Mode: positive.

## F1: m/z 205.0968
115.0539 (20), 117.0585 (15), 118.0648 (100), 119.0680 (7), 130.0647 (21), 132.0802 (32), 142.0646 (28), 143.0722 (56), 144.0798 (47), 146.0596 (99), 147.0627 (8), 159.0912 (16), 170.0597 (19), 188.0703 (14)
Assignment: C11H12N2O2, seen as [M+H]+. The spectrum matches Tryptophan, NC(Cc1c[nH]c2ccccc12)C(=O)O (MSI level 2). No standard was run, so an isomer is possible. Belongs to Indoles and derivatives. It comes off at 0.9 min.
Assigned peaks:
- m/z 188.0703 C11H10NO2+
- m/z 170.0597 C11H8NO+
- m/z 159.0912 C10H11N2+ tryptophan immonium
- m/z 146.0596 C9H8NO+
- m/z 144.0798 C10H10N+
- m/z 143.0722 C10H9N+•
- m/z 142.0646 C10H8N+
- m/z 132.0802 C9H10N+ (piece *Cc1c[nH]c2ccccc12)
- m/z 130.0647 C9H8N+ indolylmethyl (quinolinium)
- m/z 118.0648 C8H8N+ (piece *c1c[nH]c2ccccc12)
- m/z 115.0539 C9H7+

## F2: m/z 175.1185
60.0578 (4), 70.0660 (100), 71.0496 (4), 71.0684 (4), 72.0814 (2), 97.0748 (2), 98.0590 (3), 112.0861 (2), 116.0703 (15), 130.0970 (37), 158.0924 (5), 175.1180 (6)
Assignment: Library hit: Arginine; C6H14N4O2; [M+H]+; N=C(N)NCCCC(N)C(=O)O. Belongs to Organic acids and derivatives > Carboxylic acids and derivatives. It comes off at 0.2 min.
Assigned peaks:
- m/z 175.1180 C6H15N4O2+ precursor
- m/z 158.0924 C6H12N3O2+
- m/z 130.0970 C5H12N3O+
- m/z 116.0703 C5H10NO2+ (piece *CCCC(N)C(=O)O)
- m/z 112.0861 C5H10N3+
- m/z 72.0814 C4H10N+
- m/z 71.0496 C4H7O+

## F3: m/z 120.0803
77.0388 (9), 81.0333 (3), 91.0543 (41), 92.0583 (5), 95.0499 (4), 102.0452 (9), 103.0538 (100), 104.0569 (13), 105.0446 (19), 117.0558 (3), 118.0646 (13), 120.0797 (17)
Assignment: Composition C8H10N+; not identified further. It comes off at 0.5 min.
Assigned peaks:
- m/z 120.0797 C8H10N+ precursor
- m/z 103.0538 C8H7+
- m/z 91.0543 C7H7+
- m/z 77.0388 C6H5+

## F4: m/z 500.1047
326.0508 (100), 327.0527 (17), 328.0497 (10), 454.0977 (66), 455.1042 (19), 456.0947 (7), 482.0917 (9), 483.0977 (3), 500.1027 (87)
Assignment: Formula only (level 4): ion C20H13F3N9O4+; adduct uncertain. It comes off at 3.4 min.
Assigned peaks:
- m/z 500.1027 C20H13F3N9O4+ precursor
- m/z 482.0917 C20H11F3N9O3+
- m/z 456.0947 C18H12F2N9O4+
- m/z 455.1042 C19H12F3N9O2+•
- m/z 454.0977 C19H11F3N9O2+

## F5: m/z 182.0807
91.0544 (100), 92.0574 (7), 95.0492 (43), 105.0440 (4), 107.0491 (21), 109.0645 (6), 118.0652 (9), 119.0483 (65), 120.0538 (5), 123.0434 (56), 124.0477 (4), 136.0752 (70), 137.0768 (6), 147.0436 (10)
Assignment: C9H11NO3, seen as [M+H]+. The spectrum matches Tyrosine, NC(Cc1ccc(O)cc1)C(=O)O (MSI level 2). Class: Carboxylic acids and derivatives. It comes off at 0.3 min.
Assigned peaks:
- m/z 147.0436 C9H7O2+
- m/z 136.0752 C8H10NO+ tyrosine immonium
- m/z 123.0434 C7H7O2+
- m/z 119.0483 C8H7O+
- m/z 118.0652 C8H8N+
- m/z 109.0645 C7H9O+ (piece *Cc1ccc(O)cc1)
- m/z 107.0491 C7H7O+ hydroxybenzyl
- m/z 95.0492 C6H7O+ (piece *c1ccc(O)cc1)
- m/z 91.0544 C7H7+ benzyl/tropylium

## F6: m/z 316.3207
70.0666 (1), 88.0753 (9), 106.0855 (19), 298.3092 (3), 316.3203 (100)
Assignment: Composition C19H42NO2+; not identified further. It comes off at 6.6 min.
Assigned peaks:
- m/z 316.3203 C19H42NO2+ precursor
- m/z 298.3092 C19H40NO+

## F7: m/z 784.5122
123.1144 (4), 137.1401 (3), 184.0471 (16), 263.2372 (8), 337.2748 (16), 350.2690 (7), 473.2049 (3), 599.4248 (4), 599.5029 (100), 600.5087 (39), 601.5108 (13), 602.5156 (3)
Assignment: PS 36:4, C42H74NO10P, [M+H]+; phosphatidylserine by its class-specific fragments. It comes off at 6.6 min.
Assigned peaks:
- m/z 599.5029 C39H67O4+
- m/z 599.4248 C30H64O9P+
- m/z 350.2690 C21H36NO3+
- m/z 337.2748 C24H35N+•
- m/z 263.2372 C18H31O+

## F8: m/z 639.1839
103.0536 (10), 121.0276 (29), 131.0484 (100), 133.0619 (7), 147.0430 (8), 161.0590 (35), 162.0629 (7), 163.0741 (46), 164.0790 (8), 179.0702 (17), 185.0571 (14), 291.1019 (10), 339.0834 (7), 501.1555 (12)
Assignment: Likely formula C34H32O11 ([M+Na]+, ion C34H32NaO11+). Likely class: Furanoid lignans. It comes off at 5.8 min.
Assigned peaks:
- m/z 339.0834 C17H16NaO6+
- m/z 291.1019 C19H15O3+
- m/z 185.0571 C10H10NaO2+
- m/z 179.0702 C10H11O3+
- m/z 163.0741 C10H11O2+
- m/z 161.0590 C10H9O2+
- m/z 147.0430 C9H7O2+
- m/z 133.0619 C7H10NaO+
- m/z 131.0484 C9H7O+
- m/z 121.0276 C7H5O2+
- m/z 103.0536 C8H7+
Candidates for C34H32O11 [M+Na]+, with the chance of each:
- COc1cc(C(O)C(COC(=O)c2ccc(O)cc2)Oc2ccc(C=CCOC(=O)c3ccc(O)cc3)cc2OC)ccc1O (in silico) (0.16)
- COc1ccc(C(O)C(COC(=O)c2ccc(O)cc2)Oc2ccc(C=CCOC(=O)c3ccc(O)cc3)cc2OC)cc1O (in silico) (0.08)
- something else (0.76)

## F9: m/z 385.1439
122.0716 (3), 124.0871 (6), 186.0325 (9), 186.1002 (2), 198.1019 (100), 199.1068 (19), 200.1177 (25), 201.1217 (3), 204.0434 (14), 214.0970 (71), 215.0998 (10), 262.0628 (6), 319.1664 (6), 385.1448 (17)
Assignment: Likely formula C18H20N6O2S ([M+H]+, ion C18H21N6O2S+). Likely class: Benzene and substituted derivatives. It comes off at 4.9 min.
Assigned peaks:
- m/z 385.1448 C18H21N6O2S+ precursor
- m/z 319.1664 C18H19N6+
- m/z 262.0628 C12H12N3O2S+
- m/z 214.0970 C12H12N3O+
- m/z 200.1177 C12H14N3+
- m/z 124.0871 C6H10N3+
Candidates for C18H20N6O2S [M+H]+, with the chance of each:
- Cc1cc(C)nc(Nc2ccc(S(=O)(=O)Nc3nc(C)cc(C)n3)cc2)n1 (in silico) (0.23)
- something else (0.77)

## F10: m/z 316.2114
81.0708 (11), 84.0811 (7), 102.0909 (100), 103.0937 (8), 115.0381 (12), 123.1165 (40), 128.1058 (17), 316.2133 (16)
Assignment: Likely formula C16H29NO5 ([M+H]+, ion C16H30NO5+). Likely class: Fatty Acyls. It comes off at 2.6 min.
Assigned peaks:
- m/z 316.2133 C16H30NO5+ precursor
- m/z 128.1058 C7H14NO+
- m/z 123.1165 C9H15+
- m/z 115.0381 C5H7O3+
- m/z 102.0909 C5H12NO+
- m/z 84.0811 C5H10N+
Candidates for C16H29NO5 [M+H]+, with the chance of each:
- COC(=O)CCC(=O)OCCN1C(C)(C)CC(O)CC1(C)C (0.11)
- CC1(C)CC(OC(=O)CCCC(=O)O)CC(C)(C)N1CCO (in silico) (0.03)
- COC(=O)CCC(=O)OC1CC(C)(C)N(CCO)C(C)(C)C1 (in silico) (0.03)
- something else (0.83)

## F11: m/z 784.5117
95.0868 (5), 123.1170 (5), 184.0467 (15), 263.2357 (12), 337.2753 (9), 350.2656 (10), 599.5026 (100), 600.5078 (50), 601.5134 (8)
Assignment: PS 36:4, C42H74NO10P, [M+H]+; phosphatidylserine by its class-specific fragments. Only the total of carbons and double bonds is known. It comes off at 6.5 min.
Assigned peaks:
- m/z 600.5078 C35H71NO4P+
- m/z 599.5026 C39H67O4+
- m/z 263.2357 C18H31O+
- m/z 123.1170 C9H15+

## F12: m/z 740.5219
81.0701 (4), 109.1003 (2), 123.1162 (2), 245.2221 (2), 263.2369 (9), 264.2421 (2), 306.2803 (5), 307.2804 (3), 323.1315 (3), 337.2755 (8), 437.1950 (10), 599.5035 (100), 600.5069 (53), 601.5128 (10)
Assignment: Level 3: PE 36:4 | C41H74NO8P | [M+H]+. Only the total of carbons and double bonds is known. It comes off at 6.3 min.
Assigned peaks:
- m/z 600.5069 C35H71NO4P+
- m/z 599.5035 C39H67O4+
- m/z 263.2369 C18H31O+
- m/z 81.0701 C6H9+

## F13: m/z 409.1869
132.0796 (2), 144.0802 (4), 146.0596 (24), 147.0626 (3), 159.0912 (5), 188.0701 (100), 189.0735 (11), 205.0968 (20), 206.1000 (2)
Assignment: Composition C22H25N4O4+; not identified further. Likely class: Indoles and derivatives. It comes off at 0.9 min.
Assigned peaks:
- m/z 205.0968 C11H13N2O2+
- m/z 188.0701 C11H10NO2+
- m/z 159.0912 C10H11N2+
- m/z 146.0596 C9H8NO+
- m/z 144.0802 C10H10N+
Candidates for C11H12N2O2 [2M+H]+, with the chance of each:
- Tryptophan, NC(Cc1c[nH]c2ccccc12)C(=O)O (0.30)
- something else (0.70)

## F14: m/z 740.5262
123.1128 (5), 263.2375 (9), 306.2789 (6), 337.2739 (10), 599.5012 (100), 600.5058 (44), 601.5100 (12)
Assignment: [M+H]+ of PE 36:4, C41H74NO8P (rule-based lipid annotation). Sum composition; the individual chains are not resolved. It comes off at 6.0 min.
Assigned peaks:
- m/z 599.5012 C39H67O4+
- m/z 337.2739 C21H37O3+
- m/z 306.2789 C20H36NO+

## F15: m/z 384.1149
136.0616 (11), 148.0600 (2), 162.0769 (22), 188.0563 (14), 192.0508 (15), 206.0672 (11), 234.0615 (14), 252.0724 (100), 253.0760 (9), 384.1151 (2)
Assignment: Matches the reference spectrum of S-N6-succinyladenosine. Formula C14H17N5O8, ion [M+H]+, structure O=C(O)CC(Nc1ncnc2c1ncn2C1OC(CO)C(O)C1O)C(=O)O. Regioisomers cannot be ruled out by MS2. Belongs to Purine nucleosides. It comes off at 0.7 min.
Assigned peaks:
- m/z 384.1151 C14H18N5O8+ precursor
- m/z 252.0724 C9H10N5O4+ (piece *n1cnc2c(NC(CC(=O)O)C(=O)O)ncnc21)
- m/z 234.0615 C9H8N5O3+
- m/z 206.0672 C8H8N5O2+
- m/z 192.0508 C7H6N5O2+
- m/z 188.0563 C8H6N5O+
- m/z 162.0769 C7H8N5+
- m/z 148.0600 C5H10NO4+
- m/z 136.0616 C5H6N5+ protonated adenine

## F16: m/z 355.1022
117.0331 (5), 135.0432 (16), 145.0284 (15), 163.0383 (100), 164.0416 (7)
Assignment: C16H18O9, seen as [M+H]+. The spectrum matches Chlorogenic Acid, C1(O)C(O)CC(O)(C(=O)O)CC1OC(=O)C=Cc1ccc(O)c(O)c1 (MSI level 2). Ambiguous: Cryptochlorogenic acid (O=C(C=Cc1ccc(O)c(O)c1)OC1C(O)CC(O)(C(=O)O)CC1O) fits too. Class: Organic oxygen compounds > Organooxygen compounds. It comes off at 2.1 min.
Assigned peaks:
- m/z 163.0383 C9H7O3+
- m/z 145.0284 C9H5O2+
- m/z 135.0432 C8H7O2+
- m/z 117.0331 C8H5O+

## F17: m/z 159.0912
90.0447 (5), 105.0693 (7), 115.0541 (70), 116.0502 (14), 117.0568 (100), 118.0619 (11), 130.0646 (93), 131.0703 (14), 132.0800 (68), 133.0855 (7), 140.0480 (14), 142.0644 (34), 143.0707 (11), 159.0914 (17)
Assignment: Likely formula C10H10N2 ([M+H]+, ion C10H11N2+). Likely class: Indoles and derivatives. It comes off at 0.9 min.
Assigned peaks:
- m/z 159.0914 C10H11N2+ precursor
- m/z 142.0644 C10H8N+
- m/z 132.0800 C9H10N+
- m/z 130.0646 C9H8N+
- m/z 117.0568 C8H7N+•
- m/z 115.0541 C9H7+
- m/z 105.0693 C8H9+
Candidates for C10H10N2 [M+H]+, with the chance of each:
- 1,2,3,4-tetrahydropyrrolo[2,3-b]indole, c1ccc2c3c([nH]c2c1)NCC3 (0.39)
- 3-(aziridin-2-yl)-1H-indole, c1ccc2c(C3CN3)c[nH]c2c1 (0.10)
- 2-(1H-indol-3-yl)ethanimine, N=CCc1c[nH]c2ccccc12 (0.06)
- something else (0.45)

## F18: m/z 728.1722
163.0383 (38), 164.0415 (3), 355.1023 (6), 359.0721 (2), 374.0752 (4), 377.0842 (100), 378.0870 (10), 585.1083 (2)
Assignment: Not annotated. It comes off at 2.2 min.

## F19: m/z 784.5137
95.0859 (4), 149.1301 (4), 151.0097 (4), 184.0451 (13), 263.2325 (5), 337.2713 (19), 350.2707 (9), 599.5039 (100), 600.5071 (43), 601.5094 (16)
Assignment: Level 3: PS 36:4 | C42H74NO10P | [M+H]+. Only the total of carbons and double bonds is known. It comes off at 6.6 min.
Assigned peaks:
- m/z 599.5039 C39H67O4+
- m/z 337.2713 C21H37O3+
- m/z 184.0451 C4H10NO7+
- m/z 95.0859 C7H11+

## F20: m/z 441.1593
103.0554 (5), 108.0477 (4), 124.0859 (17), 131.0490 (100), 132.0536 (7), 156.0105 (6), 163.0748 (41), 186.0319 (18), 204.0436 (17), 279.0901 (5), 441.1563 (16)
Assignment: Likely formula C22H24N4O4S ([M+H]+, ion C22H25N4O4S+). Likely class: Benzene and substituted derivatives. It comes off at 5.3 min.
Assigned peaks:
- m/z 441.1563 C22H25N4O4S+ precursor
- m/z 186.0319 C6H8N3O2S+
- m/z 163.0748 C10H11O2+
- m/z 156.0105 C6H6NO2S+
- m/z 131.0490 C9H7O+
- m/z 124.0859 C6H10N3+
Candidates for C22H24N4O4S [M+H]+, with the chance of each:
- COc1cc(C=CCNc2ccc(S(=O)(=O)Nc3nc(C)cc(C)n3)cc2)ccc1O (in silico) (0.21)
- something else (0.79)

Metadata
Source given for the study: food metagenome
Acquired on: maXis
Sample: method: C18 RP-UHPLC, Bruker maXis Impact Q-TOF, positive mode LC-MS/MS; extract: ethanol; material: food and beverage
Study: Global Foodomics dataset 3500
Accession: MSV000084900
